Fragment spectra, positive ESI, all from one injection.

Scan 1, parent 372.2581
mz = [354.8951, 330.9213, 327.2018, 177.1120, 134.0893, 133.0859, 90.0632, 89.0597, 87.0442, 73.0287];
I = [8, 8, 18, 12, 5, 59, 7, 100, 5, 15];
Likely formula C16H34O8 ([M+NH4]+, ion C16H38NO8+). Likely class: Organooxygen compounds. (p = 0.96). RT 98 s.
Chance of each structure for C16H34O8 [M+NH4]+: CCOCCOCCOCCOCCOCCOCCOCCO, p=30% | none of these, p=70%
Peak assignments: m/z 327.2018 C14H31O8+ loss of C2H7N | m/z 177.1120 C8H17O4+ loss of C8H21NO4 | m/z 133.0859 C6H13O3+ | m/z 89.0597 C4H9O2+ | m/z 87.0442 C4H7O2+ | m/z 73.0287 C3H5O2+

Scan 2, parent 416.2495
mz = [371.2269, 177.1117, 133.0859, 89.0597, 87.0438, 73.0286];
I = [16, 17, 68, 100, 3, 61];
Likely formula C17H34O10 ([M+NH4]+, ion C17H38NO10+). Likely class: Carboxylic acids and derivatives. (p = 0.90). RT 158 s.
Chance of each structure for C17H34O10 [M+NH4]+: O=COCCOCCOCCOCCOCCOCCOCCOCCO (in silico), p=21% | none of these, p=79%
Peak assignments: m/z 371.2269 C16H35O9+ loss of CH3NO | m/z 177.1117 C8H17O4+ | m/z 133.0859 C6H13O3+ | m/z 89.0597 C4H9O2+ | m/z 73.0286 C3H5O2+

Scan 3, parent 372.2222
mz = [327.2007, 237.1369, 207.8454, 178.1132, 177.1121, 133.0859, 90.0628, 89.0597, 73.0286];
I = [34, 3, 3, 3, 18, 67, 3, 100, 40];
Likely formula C15H30O9 ([M+NH4]+, ion C15H34NO9+). Likely class: Carboxylic acids and derivatives. (p = 0.99). RT 160 s.
Chance of each structure for C15H30O9 [M+NH4]+: O=COCCOCCOCCOCCOCCOCCOCCO (in silico), p=22% | O=C(O)CCOCCOCCOCCOCCOCCOCCO, p=5% | none of these, p=73%
Peak assignments: m/z 327.2007 C14H31O8+ loss of CH3NO | m/z 177.1121 C8H17O4+ loss of C7H17NO5 | m/z 133.0859 C6H13O3+ | m/z 89.0597 C4H9O2+ | m/z 73.0286 C3H5O2+

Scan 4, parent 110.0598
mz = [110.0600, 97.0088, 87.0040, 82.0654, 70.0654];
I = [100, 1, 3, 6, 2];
Likely formula C6H7NO ([M+H]+, ion C6H8NO+). (p = 0.94). RT 282 s.
Chance of each structure for C6H7NO [M+H]+: Cn1cccc1C=O, p=49% | none of these, p=51%
Peak assignments: m/z 110.0600 precursor | m/z 82.0654 C5H8N+ loss of CO

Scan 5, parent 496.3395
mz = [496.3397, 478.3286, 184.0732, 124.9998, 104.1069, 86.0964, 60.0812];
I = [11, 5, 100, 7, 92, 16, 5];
Level 3: LPC 16:0 | C24H50NO7P | [M+H]+. RT 153 s.
Peak assignments: m/z 496.3397 precursor | m/z 478.3286 C24H49NO6P+ loss of H2O | m/z 184.0732 C5H15NO4P+ | m/z 124.9998 C2H6O4P+ | m/z 104.1069 C5H14NO+ | m/z 86.0964 C5H12N+ | m/z 60.0812 C3H10N+

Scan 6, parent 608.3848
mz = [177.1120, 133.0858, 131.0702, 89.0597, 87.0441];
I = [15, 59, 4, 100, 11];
[M+NH4]+ of C26H54O14. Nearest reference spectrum HO-PEG13-OH, OCCOCCOCCOCCOCCOCCOCCOCCOCCOCCOCCOCCOCCO; the fit is partial, so an isomer is as likely. RT 119 s.
Peak assignments: m/z 177.1120 C8H17O4+ | m/z 133.0858 C6H13O3+ | m/z 89.0597 C4H9O2+ | m/z 87.0441 C4H7O2+

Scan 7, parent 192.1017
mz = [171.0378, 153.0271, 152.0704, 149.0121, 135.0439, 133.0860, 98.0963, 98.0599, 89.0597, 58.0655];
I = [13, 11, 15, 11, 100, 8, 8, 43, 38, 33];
Composition C11H14NO2+; not identified further. (p = 0.94). RT 74 s.
Peak assignments: m/z 152.0704 C8H10NO2+ loss of C3H4 | m/z 135.0439 C8H7O2+ loss of C3H7N | m/z 98.0599 C5H8NO+ loss of C6H6O | m/z 58.0655 C3H8N+ loss of C8H6O2

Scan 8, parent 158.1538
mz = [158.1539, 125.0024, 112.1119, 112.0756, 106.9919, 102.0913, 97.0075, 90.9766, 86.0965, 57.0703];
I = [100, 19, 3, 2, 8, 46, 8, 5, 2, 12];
Composition C9H20NO+; not identified further. (p = 1.00). RT 138 s.
Peak assignments: m/z 158.1539 precursor | m/z 112.1119 C7H14N+ loss of C2H6O | m/z 102.0913 C5H12NO+ loss of C4H8 | m/z 86.0965 C5H12N+ loss of C4H8O | m/z 57.0703 C4H9+ loss of C5H11NO

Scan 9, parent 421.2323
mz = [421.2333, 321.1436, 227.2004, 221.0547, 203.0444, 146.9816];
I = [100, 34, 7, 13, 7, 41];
Likely formula C18H39O7P ([M+Na]+, ion C18H39NaO7P+). Likely class: Organic phosphoric acids and derivatives. (p = 1.00). RT 153 s.
Peak assignments: m/z 421.2333 precursor | m/z 321.1436 C12H27NaO6P+ loss of C6H12O | m/z 227.2004 C14H27O2+ loss of C4H12NaO5P | m/z 221.0547 C6H15NaO5P+ | m/z 203.0444 C6H13NaO4P+ | m/z 146.9816 C2H5NaO4P+

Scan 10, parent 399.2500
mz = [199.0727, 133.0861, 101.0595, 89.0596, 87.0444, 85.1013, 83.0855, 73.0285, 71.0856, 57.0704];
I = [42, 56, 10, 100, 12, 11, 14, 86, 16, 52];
Tri(butoxyethyl)phosphate, CCCCOCCOP(=O)(OCCOCCCC)OCCOCCCC or a close isomer (C18H39O7P, [M+H]+). (p = 0.92). RT 150 s.
Chance of each structure for C18H39O7P [M+H]+: Tri(butoxyethyl)phosphate, CCCCOCCOP(=O)(OCCOCCCC)OCCOCCCC, p=42% | none of these, p=58%
Peak assignments: m/z 199.0727 C6H16O5P+ | m/z 133.0861 C6H13O3+ | m/z 101.0595 C5H9O2+ | m/z 89.0596 C4H9O2+ | m/z 87.0444 C4H7O2+ | m/z 85.1013 C6H13+ | m/z 83.0855 C6H11+ | m/z 73.0285 C3H5O2+ | m/z 71.0856 C5H11+ | m/z 57.0704 C4H9+

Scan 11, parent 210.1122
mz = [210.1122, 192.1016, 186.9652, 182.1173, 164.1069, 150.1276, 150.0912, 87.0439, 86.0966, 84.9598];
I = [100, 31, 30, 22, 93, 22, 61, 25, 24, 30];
Composition C11H16NO3+; not identified further. (p = 0.99). RT 135 s.
Peak assignments: m/z 210.1122 precursor | m/z 192.1016 C11H14NO2+ loss of H2O | m/z 182.1173 C10H16NO2+ loss of CO | m/z 164.1069 C10H14NO+ loss of CH2O2 | m/z 150.0912 C9H12NO+ loss of C2H4O2 | m/z 87.0439 C4H7O2+ loss of C7H9NO | m/z 86.0966 C5H12N+ loss of C6H4O3

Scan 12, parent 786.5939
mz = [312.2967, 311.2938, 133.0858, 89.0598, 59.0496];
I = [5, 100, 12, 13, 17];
Likely formula C40H80O13 ([M+NH4]+, ion C40H84NO13+). Likely class: Fatty Acyls. (p = 0.94). RT 173 s.
Chance of each structure for C40H80O13 [M+NH4]+: CCCCCCCCCCCCCCCCCC(=O)OCCOCCOCCOCCOCCOCCOCCOCCOCCOCCOCCO, p=54% | none of these, p=46%
Peak assignments: m/z 311.2938 C20H39O2+ | m/z 133.0858 C6H13O3+ | m/z 89.0598 C4H9O2+ | m/z 59.0496 C3H7O+

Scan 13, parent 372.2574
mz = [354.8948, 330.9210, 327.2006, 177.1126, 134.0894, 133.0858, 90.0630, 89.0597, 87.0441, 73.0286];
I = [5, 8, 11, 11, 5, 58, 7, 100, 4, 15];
Likely formula C16H34O8 ([M+NH4]+, ion C16H38NO8+). Likely class: Organooxygen compounds. (p = 0.96). RT 38 s.
Chance of each structure for C16H34O8 [M+NH4]+: CCOCCOCCOCCOCCOCCOCCOCCO, p=30% | none of these, p=70%
Peak assignments: m/z 327.2006 C14H31O8+ loss of C2H7N | m/z 177.1126 C8H17O4+ loss of C8H21NO4 | m/z 133.0858 C6H13O3+ | m/z 89.0597 C4H9O2+ | m/z 87.0441 C4H7O2+ | m/z 73.0286 C3H5O2+

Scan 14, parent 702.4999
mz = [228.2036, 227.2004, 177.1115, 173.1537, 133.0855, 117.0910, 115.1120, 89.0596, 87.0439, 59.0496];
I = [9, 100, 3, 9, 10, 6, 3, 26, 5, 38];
Likely formula C34H68O13 ([M+NH4]+, ion C34H72NO13+). Likely class: Fatty Acyls. (p = 0.94). RT 155 s.
Chance of each structure for C34H68O13 [M+NH4]+: CCCCCCCCCCCC(=O)OCCOCCOCCOCCOCCOCCOCCOCCOCCOCCOCCO, p=56% | none of these, p=44%
Peak assignments: m/z 227.2004 C14H27O2+ | m/z 173.1537 C10H21O2+ | m/z 133.0855 C6H13O3+ | m/z 117.0910 C6H13O2+ | m/z 89.0596 C4H9O2+ | m/z 87.0439 C4H7O2+ | m/z 59.0496 C3H7O+

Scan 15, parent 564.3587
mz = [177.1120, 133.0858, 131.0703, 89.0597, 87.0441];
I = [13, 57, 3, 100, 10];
[M+NH4]+, C24H50O13, OCCOCCOCCOCCOCCOCCOCCOCCOCCOCCOCCOCCO, dodecaethylene glycol [level 2]. Compound class: Organic oxygen compounds > Organooxygen compounds. RT 119 s.
Peak assignments: m/z 177.1120 C8H17O4+ from *CCOCCOCCOCCO | m/z 133.0858 C6H13O3+ from *CCOCCOCCO | m/z 131.0703 C6H11O3+ | m/z 89.0597 C4H9O2+ from *CCOCCO | m/z 87.0441 C4H7O2+

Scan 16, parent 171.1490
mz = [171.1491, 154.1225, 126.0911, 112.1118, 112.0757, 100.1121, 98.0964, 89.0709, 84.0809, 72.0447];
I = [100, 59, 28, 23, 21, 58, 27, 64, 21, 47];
Likely formula C9H18N2O ([M+H]+, ion C9H19N2O+). (p = 0.84). RT 147 s.
Peak assignments: m/z 171.1491 precursor | m/z 154.1225 C9H16NO+ loss of NH3 | m/z 126.0911 C7H12NO+ loss of C2H7N | m/z 112.1118 C7H14N+ loss of C2H5NO | m/z 112.0757 C6H10NO+ loss of C3H9N | m/z 100.1121 C6H14N+ loss of C3H5NO | m/z 98.0964 C6H12N+ loss of C3H7NO | m/z 89.0709 C3H9N2O+ loss of C6H10 | m/z 84.0809 C5H10N+ loss of C4H9NO | m/z 72.0447 C3H6NO+ loss of C6H13N

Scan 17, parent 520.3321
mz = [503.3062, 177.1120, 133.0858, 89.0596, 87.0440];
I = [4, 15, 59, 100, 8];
Neutral formula C22H46O12 ([M+NH4]+); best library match undecaethylene glycol, SMILES OCCOCCOCCOCCOCCOCCOCCOCCOCCOCCOCCO. Compound class: Organic oxygen compounds > Organooxygen compounds. RT 117 s.
Peak assignments: m/z 503.3062 C22H47O12+ loss of NH3 | m/z 177.1120 C8H17O4+ from *CCOCCOCCOCCO | m/z 133.0858 C6H13O3+ from *CCOCCOCCO | m/z 89.0596 C4H9O2+ from *CCOCCO | m/z 87.0440 C4H7O2+

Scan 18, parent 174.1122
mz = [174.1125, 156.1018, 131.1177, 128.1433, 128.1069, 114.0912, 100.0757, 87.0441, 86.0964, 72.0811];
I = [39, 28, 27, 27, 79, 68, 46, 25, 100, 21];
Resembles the [M+H]+ spectrum of 3-hydroxypentanoyl valine (CCC(O)CC(=O)NC(C(=O)O)C(C)C, m/z 218.1387); the precursor differs by -C2H4O. So [M+H]+ of C8H15NO3. The formula is firmer than the structure. RT 148 s.
Peak assignments: m/z 174.1125 precursor | m/z 156.1018 C8H14NO2+ loss of H2O | m/z 128.1069 C7H14NO+ loss of CH2O2 | m/z 114.0912 C6H12NO+ loss of C2H4O2 | m/z 100.0757 C5H10NO+ loss of C3H6O2 | m/z 87.0441 C4H7O2+ loss of C4H9NO | m/z 86.0964 C5H12N+ loss of C3H4O3 | m/z 72.0811 C4H10N+ loss of C4H6O3

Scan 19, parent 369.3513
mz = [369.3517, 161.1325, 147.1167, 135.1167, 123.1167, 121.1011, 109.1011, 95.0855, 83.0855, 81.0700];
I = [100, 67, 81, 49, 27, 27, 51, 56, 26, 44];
Composition C27H45+; not identified further. Likely class: Steroids and steroid derivatives. (p = 1.00). RT 11 s.
Peak assignments: m/z 369.3517 precursor | m/z 161.1325 C12H17+ | m/z 147.1167 C11H15+ | m/z 135.1167 C10H15+ | m/z 123.1167 C9H15+ | m/z 121.1011 C9H13+ | m/z 109.1011 C8H13+ | m/z 95.0855 C7H11+ | m/z 83.0855 C6H11+ | m/z 81.0700 C6H9+

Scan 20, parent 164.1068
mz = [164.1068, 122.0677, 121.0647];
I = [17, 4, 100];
Composition C10H14NO+; not identified further. (p = 0.98). RT 310 s.
Peak assignments: m/z 164.1068 precursor | m/z 121.0647 C8H9O+ loss of C2H5N

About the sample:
Acquired on: Q Exactive
Study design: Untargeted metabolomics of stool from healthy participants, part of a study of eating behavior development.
Sample: method: C18 RP-UHPLC, Q Exactive, positive mode; run type: blank
Data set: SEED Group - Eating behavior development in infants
